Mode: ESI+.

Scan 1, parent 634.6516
vs (>60%) at m/z 268.301 [C18H38N+].
s (25-60%) at m/z 616.641 [C42H82NO+ loss of H2O].
m (5-25%) at m/z 269.305, 286.312 [C18H40NO+], 617.644, 634.649 [C42H84NO2+ precursor].
w (<5%) at m/z 264.270, 266.284, 282.279, 283.265, 287.314, 311.296, 366.374, 618.646.
ID: Composition C42H84NO2+; not identified further. Confidence 1.00. Retention time: 11.4 min.

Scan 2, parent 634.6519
vs (>60%) at m/z 268.301 [C18H38N+].
s (25-60%) at m/z 616.641 [C42H82NO+ loss of H2O].
m (5-25%) at m/z 269.304, 286.312 [C18H40NO+], 617.645, 634.649 [C42H84NO2+ precursor].
w (<5%) at m/z 287.315, 366.374 [C24H48NO+].
ID: Best ion formula, uncertain: C42H84NO2+. Confidence 0.65. Retention time: 11.4 min.

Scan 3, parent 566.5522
vs (>60%) at m/z 264.269 [C18H34N+].
m (5-25%) at m/z 236.238 [C16H30N+], 252.270 [C17H34N+], 265.273, 282.282 [C18H36NO+], 283.282, 310.312 [C20H40NO+], 563.373, 564.615.
w (<5%) at m/z 224.237 [C15H30N+], 237.118, 237.238, 300.294 [C18H38NO2+], 311.316.
ID: ceramide; Cer 18:1;O2/18:0; C36H71NO3; [M+H]+. Retention time: 11.5 min.

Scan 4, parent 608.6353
vs (>60%) at m/z 268.301 [C18H38N+].
s (25-60%) at m/z 340.359 [C22H46NO+], 590.626 [C40H80NO+ loss of H2O].
m (5-25%) at m/z 269.304, 286.311 [C18H40NO+], 341.360, 591.627, 608.635 [C40H82NO2+ precursor].
w (<5%) at m/z 287.313, 296.334, 589.512, 592.630.
ID: Ion C40H82NO2+, likely [M+H]+ of C40H81NO2; structure open. Confidence 0.82. Retention time: 11.5 min.
Chance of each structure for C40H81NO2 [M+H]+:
  N-[(2S,3R)-3-hydroxyoctadecan-2-yl]docosanamide, CCCCCCCCCCCCCCCCCCCCCC(=O)NC(C)C(O)CCCCCCCCCCCCCCC: 30%
  not listed: 70%

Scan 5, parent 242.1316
vs (>60%) at m/z 168.058 [C9H11ClN+ loss of C4H10O].
s (25-60%) at m/z 116.063, 170.055.
m (5-25%) at m/z 115.054 [C9H7+], 117.065, 143.061 [C8H12Cl+ loss of C5H9NO], 151.032, 153.032, 169.062, 225.122.
w (<5%) at m/z 171.057.
ID: [M+H]+ of C13H20ClNO: threo-Dihydrobupropion, CC(NC(C)(C)C)C(O)c1cccc(Cl)c1, or an isomer much like it. Likely class: Benzene and substituted derivatives. Confidence 0.95. Retention time: 11.8 min.
Chance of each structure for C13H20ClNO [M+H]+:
  threo-Dihydrobupropion, CC(NC(C)(C)C)C(O)c1cccc(Cl)c1: 48%
  not listed: 52%

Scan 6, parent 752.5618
vs (>60%) at m/z 361.275 [C23H37O3+].
s (25-60%) at m/z 362.279, 392.293.
m (5-25%) at m/z 91.055 [C7H7+], 95.086 [C7H11+], 119.083, 161.133 [C12H17+], 203.180 [C15H23+], 294.314 [C20H40N+], 307.303 [C21H39O+], 330.281 [C22H36NO+], 363.290 [C23H39O3+], 393.299 [C24H41O4+], 612.541 [C40H70NO3+].
ID: Composition C43H79NO7P+; not identified further. Likely class: Glycerophospholipids. Confidence 0.99. Retention time: 12.0 min.

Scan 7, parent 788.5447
vs (>60%) at m/z 184.074.
s (25-60%) at m/z 603.535, 604.539, 605.550.
m (5-25%) at m/z 185.077, 606.554, 786.602.
w (<5%) at m/z 95.086, 267.269, 341.307 [C21H41O3+], 350.269, 352.284, 607.555, 785.591.
ID: Fragments are those of a phosphatidylserine. Mass fits PS 36:2, C42H78NO10P, as [M+H]+. Retention time: 12.2 min.

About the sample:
Sample origin: Homo sapiens
Mass spectrometer: maXis
Preparation in this study: Saliva extracted with standard methanol extraction; C18 reversed-phase UHPLC, Bruker maXis Impact, positive mode LC-MS/MS, 12 min gradient.
Time: time point 8
Extract: methanol
Material: saliva
Title: SEED - Saliva Metabolomics
